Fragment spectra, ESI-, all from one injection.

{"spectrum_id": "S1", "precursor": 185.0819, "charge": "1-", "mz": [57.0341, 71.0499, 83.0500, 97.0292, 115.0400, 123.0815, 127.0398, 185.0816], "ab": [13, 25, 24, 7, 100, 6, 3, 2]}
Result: Ion C9H13O4-, likely [M-H]- of C9H14O4; structure open. Likely class: Keto acids and derivatives. (p = 0.99).
Chance of each structure for C9H14O4 [M-H]-: 0.05 CC(=O)CCC(CC(C)=O)C(=O)O (in silico); 0.04 3-acetyl-6-oxoheptanoic acid, CC(=O)CCC(CC(=O)O)C(C)=O; 0.04 4,8-dioxononanoic acid, CC(=O)CCCC(=O)CCC(=O)O (in silico); 0.87 none of these
Peak formulas, by exact mass: 57.0341 C3H5O-; 71.0499 C4H7O-; 83.0500 C5H7O-; 97.0292 C5H5O2- loss of C4H8O2; 115.0400 C5H7O3- loss of C4H6O; 123.0815 C8H11O- loss of CH2O3; 185.0816 precursor

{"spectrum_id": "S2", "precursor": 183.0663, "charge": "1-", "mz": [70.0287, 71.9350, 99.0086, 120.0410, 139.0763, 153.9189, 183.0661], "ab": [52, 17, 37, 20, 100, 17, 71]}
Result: Ion C9H11O4-, likely [M-H]- of C9H12O4; structure open. (p = 0.91).
Chance of each structure for C9H12O4 [M-H]-: 0.12 4-methylidene-5-oxo-2-propyloxolane-3-carboxylic acid, C=C1C(=O)OC(CCC)C1C(=O)O; 0.88 none of these
Peak formulas, by exact mass: 99.0086 C4H3O3- loss of C5H8O; 139.0763 C8H11O2- loss of CO2; 183.0661 precursor

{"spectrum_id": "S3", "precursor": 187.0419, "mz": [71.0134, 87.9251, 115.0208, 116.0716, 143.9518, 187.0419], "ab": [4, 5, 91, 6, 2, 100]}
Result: Unassigned.

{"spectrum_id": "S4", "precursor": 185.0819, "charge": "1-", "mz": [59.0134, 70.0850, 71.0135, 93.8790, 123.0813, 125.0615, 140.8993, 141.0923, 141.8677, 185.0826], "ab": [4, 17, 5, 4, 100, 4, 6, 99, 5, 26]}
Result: Ion C9H13O4-, likely [M-H]- of C9H14O4; structure open. (p = 0.97).
Peak formulas, by exact mass: 59.0134 C2H3O2-; 71.0135 C3H3O2-; 123.0813 C8H11O- loss of CH2O3; 141.0923 C8H13O2- loss of CO2; 185.0826 precursor

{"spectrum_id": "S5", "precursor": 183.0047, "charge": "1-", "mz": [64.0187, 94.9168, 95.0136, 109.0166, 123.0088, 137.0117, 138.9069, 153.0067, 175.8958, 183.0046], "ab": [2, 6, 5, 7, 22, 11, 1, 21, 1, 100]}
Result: C6H4N2O5, seen as [M-H]-. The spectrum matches 2,4-Dinitrophenol, c1cc([N+](=O)[O-])cc([N+](=O)[O-])c1O (MSI level 2). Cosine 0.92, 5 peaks.
Peak formulas, by exact mass: 95.0136 C5H3O2- loss of CN2O3; 109.0166 C5H3NO2-•; 183.0046 precursor

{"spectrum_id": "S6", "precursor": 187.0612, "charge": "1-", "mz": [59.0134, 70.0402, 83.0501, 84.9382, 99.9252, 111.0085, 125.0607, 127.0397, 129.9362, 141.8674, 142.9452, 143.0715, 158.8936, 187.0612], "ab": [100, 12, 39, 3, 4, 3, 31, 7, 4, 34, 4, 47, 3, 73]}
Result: Ion C8H11O5-, likely [M-H]- of C8H12O5; structure open. (p = 0.91).
Peak formulas, by exact mass: 59.0134 C2H3O2-; 83.0501 C5H7O-; 125.0607 C7H9O2- loss of CH2O3; 127.0397 C6H7O3- loss of C2H4O2; 143.0715 C7H11O3- loss of CO2; 187.0612 precursor

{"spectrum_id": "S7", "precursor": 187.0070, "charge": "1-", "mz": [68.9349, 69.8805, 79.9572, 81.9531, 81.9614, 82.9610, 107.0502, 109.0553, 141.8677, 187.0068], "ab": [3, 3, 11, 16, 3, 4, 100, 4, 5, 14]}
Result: Ion C7H7O4S-, likely [M-H]- of C7H8O4S; structure open. (p = 0.99).
Chance of each structure for C7H8O4S [M-H]-: 0.18 p-Cresol sulfate, Cc1ccc(OS(=O)(=O)O)cc1; 0.10 o-cresol sulfate, Cc1ccccc1OS(=O)(=O)O; 0.09 (3-methylphenyl) hydrogen sulfate, Cc1cccc(OS(=O)(=O)O)c1; 0.63 none of these
Peak formulas, by exact mass: 107.0502 C7H7O- loss of SO3; 187.0068 precursor

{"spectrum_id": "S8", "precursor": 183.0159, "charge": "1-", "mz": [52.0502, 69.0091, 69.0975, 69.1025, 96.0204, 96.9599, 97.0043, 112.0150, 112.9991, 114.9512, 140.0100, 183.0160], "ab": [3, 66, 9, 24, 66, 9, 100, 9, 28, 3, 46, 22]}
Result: Ion C5H3N4O4-, likely [M-H]- of C5H4N4O4; structure open. (p = 0.99).
Chance of each structure for C5H4N4O4 [M-H]-: 0.30 5-Hydroxyisourate, O=C1N=C(O)C2(O)NC(O)=NC2=N1; 0.16 1,3,6,8-Tetraazaspiro[4.4]nonane-2,4,7,9-tetrone, O=C1NC(=O)C2(N1)NC(=O)NC2=O; 0.09 1-hydroxy-7,9-dihydro-3H-purine-2,6,8-trione, O=c1[nH]c2[nH]c(=O)n(O)c(=O)c2[nH]1; 0.07 O=C1NC(=O)C23NC(=O)NC2(N1)O3; 0.06 8,8-dihydroxy-3H-purine-2,6-dione, O=c1[nH]c(=O)c2c([nH]1)=NC(O)(O)N=2; 0.32 none of these
Peak formulas, by exact mass: 69.0091 C2HN2O-; 96.0204 C3H2N3O- loss of C2HNO3; 97.0043 C3HN2O2- loss of C2H2N2O2; 112.0150 C3H2N3O2- loss of C2HNO2; 112.9991 C3HN2O3- loss of C2H2N2O; 140.0100 C4H2N3O3- loss of HNCO; 183.0160 precursor
